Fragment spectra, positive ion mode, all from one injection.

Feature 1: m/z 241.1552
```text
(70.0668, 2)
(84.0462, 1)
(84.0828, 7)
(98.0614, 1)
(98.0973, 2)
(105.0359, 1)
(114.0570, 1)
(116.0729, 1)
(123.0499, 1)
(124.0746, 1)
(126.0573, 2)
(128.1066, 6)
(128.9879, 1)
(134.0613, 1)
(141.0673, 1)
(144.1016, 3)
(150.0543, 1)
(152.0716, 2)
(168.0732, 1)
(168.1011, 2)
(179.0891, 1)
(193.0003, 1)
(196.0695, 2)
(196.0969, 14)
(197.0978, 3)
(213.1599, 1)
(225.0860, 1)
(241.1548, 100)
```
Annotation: Composition C12H21N2O3+; not identified further. Observed at 21 s.
Assigned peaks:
70.0668 C4H8N+
84.0462 C4H6NO+
84.0828 C5H10N+
98.0614 C5H8NO+
98.0973 C6H12N+
105.0359 C7H5O+
114.0570 C5H8NO2+
116.0729 C5H10NO2+
126.0573 C6H8NO2+
128.1066 C7H14NO+
141.0673 C6H9N2O2+
144.1016 C7H14NO2+
152.0716 C8H10NO2+
168.1011 C9H14NO2+
196.0969 C10H14NO3+
213.1599 C11H21N2O2+
241.1548 C12H21N2O3+ precursor

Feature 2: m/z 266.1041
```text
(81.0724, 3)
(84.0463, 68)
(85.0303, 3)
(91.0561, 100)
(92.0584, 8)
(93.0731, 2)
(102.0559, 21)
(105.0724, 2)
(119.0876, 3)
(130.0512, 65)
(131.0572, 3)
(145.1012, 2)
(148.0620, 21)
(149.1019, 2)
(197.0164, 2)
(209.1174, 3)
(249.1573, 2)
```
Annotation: C13H15NO5, seen as [M+H]+. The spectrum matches N-Phenylacetylglutamic acid, C(=O)(O)C(CCC(=O)O)NC(=O)Cc1ccccc1 (MSI level 2). Belongs to Organic acids and derivatives / Carboxylic acids and derivatives. Observed at 164 s.
Assigned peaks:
84.0463 C4H6NO+
85.0303 C4H5O2+
91.0561 C7H7+ benzyl/tropylium
102.0559 C4H8NO2+
130.0512 C5H8NO3+
148.0620 C5H10NO4+ (piece *NC(CCC(=O)O)C(=O)O)

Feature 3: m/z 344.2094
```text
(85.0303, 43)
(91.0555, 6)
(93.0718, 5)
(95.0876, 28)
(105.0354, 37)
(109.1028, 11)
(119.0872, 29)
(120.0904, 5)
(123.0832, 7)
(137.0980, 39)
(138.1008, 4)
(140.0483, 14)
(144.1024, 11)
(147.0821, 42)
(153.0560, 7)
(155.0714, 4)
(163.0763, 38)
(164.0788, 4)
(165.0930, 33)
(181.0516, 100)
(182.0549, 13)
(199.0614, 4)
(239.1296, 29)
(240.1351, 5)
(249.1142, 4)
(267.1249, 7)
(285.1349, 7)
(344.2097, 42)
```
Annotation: Fragments are those of a acylcarnitine. Mass fits CAR 10:2;O2, C17H29NO6, as [M+H]+. Observed at 196 s.
Assigned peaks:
85.0303 C4H5O2+
91.0555 C7H7+
93.0718 C7H9+
95.0876 C7H11+
105.0354 C7H5O+
109.1028 C8H13+
119.0872 C9H11+
137.0980 C9H13O+
144.1024 C7H14NO2+
147.0821 C10H11O+
153.0560 C8H9O3+
155.0714 C8H11O3+
163.0763 C10H11O2+
165.0930 C10H13O2+
181.0516 C9H9O4+
199.0614 C9H11O5+
239.1296 C13H19O4+
249.1142 C14H17O4+
267.1249 C14H19O5+
285.1349 C14H21O6+
344.2097 C17H30NO6+ precursor

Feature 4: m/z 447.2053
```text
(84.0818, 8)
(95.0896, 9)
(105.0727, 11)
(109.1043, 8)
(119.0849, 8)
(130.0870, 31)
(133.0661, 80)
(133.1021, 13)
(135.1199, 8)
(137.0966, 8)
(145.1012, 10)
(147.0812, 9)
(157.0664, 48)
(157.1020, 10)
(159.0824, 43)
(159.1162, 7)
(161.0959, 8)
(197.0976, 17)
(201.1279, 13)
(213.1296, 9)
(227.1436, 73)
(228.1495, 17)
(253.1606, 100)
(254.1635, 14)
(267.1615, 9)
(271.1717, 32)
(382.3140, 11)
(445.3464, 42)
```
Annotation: Composition C24H31O8+; not identified further. Likely class: Steroids and steroid derivatives. Observed at 218 s.
Assigned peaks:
119.0849 C9H11+
133.0661 C9H9O+
133.1021 C10H13+
137.0966 C9H13O+
145.1012 C11H13+
147.0812 C10H11O+
157.0664 C11H9O+
157.1020 C12H13+
159.0824 C11H11O+
159.1162 C12H15+
161.0959 C11H13O+
197.0976 C14H13O+
201.1279 C14H17O+
213.1296 C15H17O+
227.1436 C16H19O+
253.1606 C18H21O+
267.1615 C15H23O4+
271.1717 C18H23O2+
Candidates, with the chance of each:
16-Glucuronide-estriol, CC12CCC3c4ccc(O)cc4CCC3C1CC(OC1OC(C(=O)O)C(O)C(O)C1O)C2O as [M+H-H2O]+, p=30%
Estrone-3-(beta-D-glucuronide), CC12CCC3c4ccc(OC5OC(C(=O)O)C(O)C(O)C5O)cc4CCC3C1CCC2=O as [M+H]+, p=21%
16alpha,17alpha-estriol 17-O-(beta-glucuronate), CC12CCC3c4ccc(O)cc4CCC3C1CC(O)C2OC1OC(C(=O)O)C(O)C(O)C1O as [M+H-H2O]+, p=20%
CC12CCC3c4ccc(O)cc4CCC3C1CCC2(O)OC1OC(C(=O)O)C(O)C(O)C1O as [M+H-H2O]+, p=5%
something else, p=24%

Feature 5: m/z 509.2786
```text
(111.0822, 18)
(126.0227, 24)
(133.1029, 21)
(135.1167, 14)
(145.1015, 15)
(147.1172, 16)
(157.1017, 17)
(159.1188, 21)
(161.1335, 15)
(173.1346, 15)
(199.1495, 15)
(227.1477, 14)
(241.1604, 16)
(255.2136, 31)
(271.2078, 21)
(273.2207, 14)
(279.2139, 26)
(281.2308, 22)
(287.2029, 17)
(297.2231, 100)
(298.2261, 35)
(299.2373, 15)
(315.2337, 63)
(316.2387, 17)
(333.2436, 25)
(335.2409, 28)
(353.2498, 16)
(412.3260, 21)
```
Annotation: Composition C27H41O9+; not identified further. Likely class: Steroids and steroid derivatives. Observed at 231 s.
Assigned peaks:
111.0822 C7H11O+
133.1029 C10H13+
135.1167 C10H15+
145.1015 C11H13+
147.1172 C11H15+
157.1017 C12H13+
159.1188 C12H15+
161.1335 C12H17+
173.1346 C13H17+
199.1495 C15H19+
241.1604 C17H21O+
255.2136 C19H27+
271.2078 C19H27O+
273.2207 C19H29O+
279.2139 C21H27+
281.2308 C21H29+
287.2029 C19H27O2+
297.2231 C21H29O+
299.2373 C21H31O+
315.2337 C21H31O2+
333.2436 C21H33O3+
335.2409 C24H31O+
353.2498 C24H33O2+

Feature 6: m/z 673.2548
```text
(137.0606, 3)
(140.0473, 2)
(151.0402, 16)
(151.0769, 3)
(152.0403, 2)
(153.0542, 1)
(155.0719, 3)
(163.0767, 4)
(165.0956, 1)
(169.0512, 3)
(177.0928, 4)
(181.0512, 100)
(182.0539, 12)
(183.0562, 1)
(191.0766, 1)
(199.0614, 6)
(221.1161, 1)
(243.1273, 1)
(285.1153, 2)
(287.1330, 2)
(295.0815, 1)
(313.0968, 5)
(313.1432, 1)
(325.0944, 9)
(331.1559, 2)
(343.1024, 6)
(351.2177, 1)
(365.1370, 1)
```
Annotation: Composition C34H41O14+; not identified further. Observed at 239 s.
Assigned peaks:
151.0402 C8H7O3+
177.0928 C11H13O2+
181.0512 C9H9O4+
199.0614 C9H11O5+
313.0968 C14H17O8+
325.0944 C15H17O8+

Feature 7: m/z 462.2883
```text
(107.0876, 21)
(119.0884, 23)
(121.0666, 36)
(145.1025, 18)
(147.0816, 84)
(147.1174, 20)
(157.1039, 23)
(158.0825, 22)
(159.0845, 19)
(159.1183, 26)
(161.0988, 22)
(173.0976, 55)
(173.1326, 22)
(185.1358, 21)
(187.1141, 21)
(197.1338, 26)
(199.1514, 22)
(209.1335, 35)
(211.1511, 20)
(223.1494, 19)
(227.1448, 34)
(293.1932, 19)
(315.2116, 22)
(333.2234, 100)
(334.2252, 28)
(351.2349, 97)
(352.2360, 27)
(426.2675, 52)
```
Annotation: C26H40NO6+; most likely C26H39NO6 as [M+H]+. No structure assigned. Likely class: Steroids and steroid derivatives. Observed at 246 s.
Assigned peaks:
107.0876 C8H11+
121.0666 C8H9O+
145.1025 C11H13+
147.0816 C10H11O+
147.1174 C11H15+
157.1039 C12H13+
158.0825 C7H12NO3+
159.1183 C12H15+
161.0988 C11H13O+
173.0976 C12H13O+
173.1326 C13H17+
185.1358 C14H17+
187.1141 C13H15O+
197.1338 C15H17+
199.1514 C15H19+
209.1335 C16H17+
211.1511 C16H19+
223.1494 C17H19+
227.1448 C16H19O+
315.2116 C24H27+
333.2234 C24H29O+
351.2349 C24H31O2+
426.2675 C26H36NO4+
Candidates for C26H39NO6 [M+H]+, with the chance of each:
CC(CCC(=O)NCC(=O)O)C1CCC2C3C(O)CC4=CC(=O)CCC4(C)C3CC(O)C12C (in silico), p=14%
something else, p=86%

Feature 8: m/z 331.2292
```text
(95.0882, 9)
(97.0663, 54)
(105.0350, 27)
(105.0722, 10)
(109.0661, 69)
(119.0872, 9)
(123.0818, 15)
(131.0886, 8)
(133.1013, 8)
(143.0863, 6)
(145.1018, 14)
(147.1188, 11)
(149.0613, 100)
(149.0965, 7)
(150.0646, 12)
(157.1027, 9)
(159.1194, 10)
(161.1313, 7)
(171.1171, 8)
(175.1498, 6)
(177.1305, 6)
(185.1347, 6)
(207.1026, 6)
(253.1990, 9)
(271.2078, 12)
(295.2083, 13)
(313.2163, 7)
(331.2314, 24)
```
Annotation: Composition C21H31O3+; not identified further. Likely class: Steroids and steroid derivatives. Observed at 249 s.
Assigned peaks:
97.0663 C6H9O+
105.0350 C7H5O+
105.0722 C8H9+
109.0661 C7H9O+
119.0872 C9H11+
123.0818 C8H11O+
133.1013 C10H13+
143.0863 C11H11+
145.1018 C11H13+
147.1188 C11H15+
149.0613 C9H9O2+
149.0965 C10H13O+
157.1027 C12H13+
159.1194 C12H15+
171.1171 C13H15+
175.1498 C13H19+
177.1305 C12H17O+
185.1347 C14H17+
207.1026 C12H15O3+
253.1990 C19H25+
271.2078 C19H27O+
295.2083 C21H27O+
313.2163 C21H29O2+
331.2314 C21H31O3+ precursor

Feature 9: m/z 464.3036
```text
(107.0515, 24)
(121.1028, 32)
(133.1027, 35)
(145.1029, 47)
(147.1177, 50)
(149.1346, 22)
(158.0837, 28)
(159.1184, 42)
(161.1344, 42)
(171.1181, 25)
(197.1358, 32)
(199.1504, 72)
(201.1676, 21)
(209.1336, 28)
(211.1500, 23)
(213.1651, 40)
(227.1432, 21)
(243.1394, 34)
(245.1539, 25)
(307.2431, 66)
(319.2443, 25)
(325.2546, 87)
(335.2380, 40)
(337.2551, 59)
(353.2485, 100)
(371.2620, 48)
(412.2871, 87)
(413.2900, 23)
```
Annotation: C26H42NO6+; most likely C26H41NO6 as [M+H]+. No structure assigned. Likely class: Steroids and steroid derivatives. Observed at 250 s.
Assigned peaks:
107.0515 C7H7O+
121.1028 C9H13+
133.1027 C10H13+
145.1029 C11H13+
147.1177 C11H15+
149.1346 C11H17+
158.0837 C7H12NO3+
159.1184 C12H15+
161.1344 C12H17+
171.1181 C13H15+
197.1358 C15H17+
199.1504 C15H19+
209.1336 C16H17+
211.1500 C16H19+
213.1651 C16H21+
227.1432 C16H19O+
243.1394 C16H19O2+
245.1539 C16H21O2+
307.2431 C23H31+
319.2443 C24H31+
325.2546 C23H33O+
335.2380 C24H31O+
337.2551 C24H33O+
353.2485 C24H33O2+
371.2620 C24H35O3+
Candidates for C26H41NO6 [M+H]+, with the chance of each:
CC(CCC(=O)NCC(=O)O)C1CCC2C3C(O)CC4CC(O)CCC4(C)C3CC(=O)C12C (in silico), p=17%
something else, p=83%

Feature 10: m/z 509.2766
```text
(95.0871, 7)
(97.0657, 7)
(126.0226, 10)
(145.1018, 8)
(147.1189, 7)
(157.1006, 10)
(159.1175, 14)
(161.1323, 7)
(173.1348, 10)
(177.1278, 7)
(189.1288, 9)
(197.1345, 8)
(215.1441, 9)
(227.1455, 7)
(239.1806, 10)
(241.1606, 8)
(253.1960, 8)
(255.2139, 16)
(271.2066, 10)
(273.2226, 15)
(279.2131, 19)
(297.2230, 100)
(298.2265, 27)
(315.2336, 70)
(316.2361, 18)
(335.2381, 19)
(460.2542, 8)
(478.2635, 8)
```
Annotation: Composition C27H41O9+; not identified further. Likely class: Steroids and steroid derivatives. Observed at 258 s.
Assigned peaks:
95.0871 C7H11+
97.0657 C6H9O+
145.1018 C11H13+
147.1189 C11H15+
157.1006 C12H13+
159.1175 C12H15+
161.1323 C12H17+
173.1348 C13H17+
177.1278 C12H17O+
189.1288 C13H17O+
197.1345 C15H17+
215.1441 C15H19O+
227.1455 C16H19O+
239.1806 C18H23+
241.1606 C17H21O+
253.1960 C19H25+
255.2139 C19H27+
271.2066 C19H27O+
273.2226 C19H29O+
279.2131 C21H27+
297.2230 C21H29O+
315.2336 C21H31O2+
335.2381 C24H31O+

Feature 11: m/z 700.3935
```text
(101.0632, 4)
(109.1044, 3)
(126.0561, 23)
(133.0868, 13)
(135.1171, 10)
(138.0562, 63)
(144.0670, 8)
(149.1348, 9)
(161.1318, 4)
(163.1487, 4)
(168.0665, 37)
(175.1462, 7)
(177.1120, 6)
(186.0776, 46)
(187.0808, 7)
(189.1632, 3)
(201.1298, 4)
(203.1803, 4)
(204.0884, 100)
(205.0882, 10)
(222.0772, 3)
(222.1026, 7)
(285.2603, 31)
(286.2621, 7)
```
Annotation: Composition C35H58NO13+; not identified further. Likely class: Steroids and steroid derivatives. Observed at 260 s.
Assigned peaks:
126.0561 C6H8NO2+
133.0868 C6H13O3+
135.1171 C10H15+
138.0562 C7H8NO2+
144.0670 C6H10NO3+
149.1348 C11H17+
168.0665 C8H10NO3+
177.1120 C8H17O4+
186.0776 C8H12NO4+
201.1298 C14H17O+
204.0884 C8H14NO5+
205.0882 C12H13O3+
285.2603 C21H33+

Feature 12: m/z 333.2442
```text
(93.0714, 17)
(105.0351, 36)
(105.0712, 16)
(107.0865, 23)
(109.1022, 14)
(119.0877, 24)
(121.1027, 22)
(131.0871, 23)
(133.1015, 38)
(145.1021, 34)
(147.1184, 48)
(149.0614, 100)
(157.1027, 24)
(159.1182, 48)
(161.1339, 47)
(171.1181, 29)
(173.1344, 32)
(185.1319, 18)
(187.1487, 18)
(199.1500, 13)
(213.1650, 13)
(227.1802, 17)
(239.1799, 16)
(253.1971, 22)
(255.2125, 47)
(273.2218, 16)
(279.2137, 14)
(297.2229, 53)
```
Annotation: Ion formula probably C21H33O3+. Observed at 274 s.
Assigned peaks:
93.0714 C7H9+
105.0351 C7H5O+
105.0712 C8H9+
107.0865 C8H11+
109.1022 C8H13+
119.0877 C9H11+
121.1027 C9H13+
131.0871 C10H11+
133.1015 C10H13+
145.1021 C11H13+
147.1184 C11H15+
149.0614 C9H9O2+
157.1027 C12H13+
159.1182 C12H15+
161.1339 C12H17+
171.1181 C13H15+
173.1344 C13H17+
185.1319 C14H17+
187.1487 C14H19+
199.1500 C15H19+
213.1650 C16H21+
227.1802 C17H23+
239.1799 C18H23+
253.1971 C19H25+
255.2125 C19H27+
273.2218 C19H29O+
279.2137 C21H27+
297.2229 C21H29O+
Candidates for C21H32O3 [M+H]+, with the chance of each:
17alpha-hydroxypregnenolone, CC(=O)C1(O)CCC2C3CC=C4CC(O)CCC4(C)C3CCC21C, p=6%
Alfaxalone, CC(=O)C1CCC2C3CCC4CC(O)CCC4(C)C3C(=O)CC12C, p=4%
something else, p=90%

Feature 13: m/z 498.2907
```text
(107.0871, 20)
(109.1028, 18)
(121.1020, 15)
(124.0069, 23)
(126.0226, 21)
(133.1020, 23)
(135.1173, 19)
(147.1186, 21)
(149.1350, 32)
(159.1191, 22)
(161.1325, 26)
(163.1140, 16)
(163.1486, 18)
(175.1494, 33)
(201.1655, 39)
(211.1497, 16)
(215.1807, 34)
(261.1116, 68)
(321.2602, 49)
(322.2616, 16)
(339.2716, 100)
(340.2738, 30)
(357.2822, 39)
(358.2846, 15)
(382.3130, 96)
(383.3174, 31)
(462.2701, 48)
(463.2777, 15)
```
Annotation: Ion formula probably C26H44NO6S+. Observed at 286 s.
Assigned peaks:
107.0871 C8H11+
109.1028 C8H13+
121.1020 C9H13+
124.0069 C2H6NO3S+
126.0226 C2H8NO3S+
133.1020 C10H13+
135.1173 C10H15+
147.1186 C11H15+
149.1350 C11H17+
159.1191 C12H15+
161.1325 C12H17+
163.1140 C11H15O+
163.1486 C12H19+
175.1494 C13H19+
201.1655 C15H21+
211.1497 C16H19+
215.1807 C16H23+
261.1116 C15H17O4+
382.3130 C23H44NOS+
462.2701 C26H40NO4S+

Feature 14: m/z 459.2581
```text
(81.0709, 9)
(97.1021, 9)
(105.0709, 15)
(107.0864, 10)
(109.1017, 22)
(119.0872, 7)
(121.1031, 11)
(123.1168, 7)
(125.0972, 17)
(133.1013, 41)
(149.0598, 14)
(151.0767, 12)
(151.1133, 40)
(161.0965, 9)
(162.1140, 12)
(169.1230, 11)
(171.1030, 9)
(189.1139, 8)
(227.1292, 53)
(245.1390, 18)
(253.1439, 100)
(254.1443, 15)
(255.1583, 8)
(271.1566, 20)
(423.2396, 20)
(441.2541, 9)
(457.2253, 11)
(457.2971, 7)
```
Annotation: Composition C23H39O9+; not identified further. Observed at 317 s.
Assigned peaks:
81.0709 C6H9+
97.1021 C7H13+
105.0709 C8H9+
107.0864 C8H11+
109.1017 C8H13+
119.0872 C9H11+
121.1031 C9H13+
123.1168 C9H15+
125.0972 C8H13O+
133.1013 C10H13+
149.0598 C9H9O2+
151.0767 C9H11O2+
151.1133 C10H15O+
161.0965 C11H13O+
169.1230 C10H17O2+
171.1030 C9H15O3+
189.1139 C9H17O4+
227.1292 C12H19O4+
245.1390 C12H21O5+
253.1439 C14H21O4+
255.1583 C14H23O4+
271.1566 C14H23O5+
423.2396 C23H35O7+
441.2541 C23H37O8+

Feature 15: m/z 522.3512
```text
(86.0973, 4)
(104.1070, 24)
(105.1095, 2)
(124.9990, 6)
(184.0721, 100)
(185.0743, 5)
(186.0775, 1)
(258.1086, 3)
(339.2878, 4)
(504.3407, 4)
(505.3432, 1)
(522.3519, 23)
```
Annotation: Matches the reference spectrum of LPC 18:1: C26H52NO7P, ion [M+H]+. Compound class: lysophosphatidylcholine. Observed at 401 s.
Assigned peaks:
86.0973 C5H12N+
104.1070 C5H14NO+
124.9990 C2H6O4P+
339.2878 C21H39O3+

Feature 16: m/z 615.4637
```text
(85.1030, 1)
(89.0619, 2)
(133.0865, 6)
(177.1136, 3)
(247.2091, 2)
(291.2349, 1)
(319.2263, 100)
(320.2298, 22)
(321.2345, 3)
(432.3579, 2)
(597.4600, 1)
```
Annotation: Composition C36H64NaO6+; not identified further. Likely class: Fatty Acyls. Observed at 428 s.

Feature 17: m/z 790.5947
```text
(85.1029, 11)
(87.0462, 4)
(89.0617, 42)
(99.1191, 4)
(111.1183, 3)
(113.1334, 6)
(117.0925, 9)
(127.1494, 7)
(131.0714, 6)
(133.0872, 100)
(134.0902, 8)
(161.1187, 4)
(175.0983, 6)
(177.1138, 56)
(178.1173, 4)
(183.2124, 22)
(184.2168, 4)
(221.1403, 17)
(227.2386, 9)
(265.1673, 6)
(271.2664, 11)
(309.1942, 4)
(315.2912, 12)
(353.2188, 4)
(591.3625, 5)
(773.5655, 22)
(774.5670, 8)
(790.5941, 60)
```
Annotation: C39H84NO14+; most likely C39H80O14 as [M+NH4]+. No structure assigned. Likely class: Organooxygen compounds. Observed at 444 s.
Assigned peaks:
85.1029 C6H13+
87.0462 C4H7O2+
89.0617 C4H9O2+
99.1191 C7H15+
113.1334 C8H17+
117.0925 C6H13O2+
127.1494 C9H19+
131.0714 C6H11O3+
133.0872 C6H13O3+
175.0983 C8H15O4+
177.1138 C8H17O4+
183.2124 C13H27+
221.1403 C10H21O5+
227.2386 C15H31O+
265.1673 C12H25O6+
271.2664 C17H35O2+
309.1942 C14H29O7+
315.2912 C19H39O3+
591.3625 C26H55O14+
773.5655 C39H81O14+
790.5941 C39H84NO14+ precursor
Candidates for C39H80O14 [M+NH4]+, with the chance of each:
CCCCCCCCCCCCCOCCOCCOCCOCCOCCOCCOCCOCCOCCOCCOCCOCCOCCO, p=37%
CC(C)CCCCCCCCCCOCCOCCOCCOCCOCCOCCOCCOCCOCCOCCOCCOCCOCCO, p=6%
something else, p=57%

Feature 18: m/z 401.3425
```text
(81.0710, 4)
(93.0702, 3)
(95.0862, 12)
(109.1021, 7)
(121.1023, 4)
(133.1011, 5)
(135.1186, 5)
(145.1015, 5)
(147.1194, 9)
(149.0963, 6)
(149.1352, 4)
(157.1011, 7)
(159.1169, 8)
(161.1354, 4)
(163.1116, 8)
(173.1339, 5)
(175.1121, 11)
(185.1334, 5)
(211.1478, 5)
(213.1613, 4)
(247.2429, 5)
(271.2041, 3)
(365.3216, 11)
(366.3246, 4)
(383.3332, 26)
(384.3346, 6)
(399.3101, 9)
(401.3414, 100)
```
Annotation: C27H44O2, [M+H]+: 7-Oxocholesterol or an isomer (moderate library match). CC(C)CCCC(C)C1CCC2C3C(=O)C=C4CC(O)CCC4(C)C3CCC12C The spectrum does not separate it from Calcidiol (C=C1CCC(O)CC1=CC=C1CCCC2(C)C1CCC2C(C)CCCC(C)(C)O). Belongs to Lipids and lipid-like molecules / Steroids and steroid derivatives. Observed at 536 s.
Assigned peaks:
81.0710 C6H9+
93.0702 C7H9+
95.0862 C7H11+
109.1021 C8H13+
121.1023 C9H13+
133.1011 C10H13+
135.1186 C10H15+
145.1015 C11H13+
147.1194 C11H15+
149.0963 C10H13O+
149.1352 C11H17+
157.1011 C12H13+
159.1169 C12H15+
163.1116 C11H15O+
173.1339 C13H17+
175.1121 C12H15O+
185.1334 C14H17+
211.1478 C16H19+
247.2429 C18H31+
365.3216 C27H41+
383.3332 C27H43O+
401.3414 C27H45O2+ precursor

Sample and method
Sample origin: Homo sapiens
Acquired on: maXis
Preparation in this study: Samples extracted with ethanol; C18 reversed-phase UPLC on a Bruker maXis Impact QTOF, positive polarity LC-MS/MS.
Method: C18 RP-UPLC maXis Impact positive mode
Material: feces
Clinical group: healthy late preterm infant
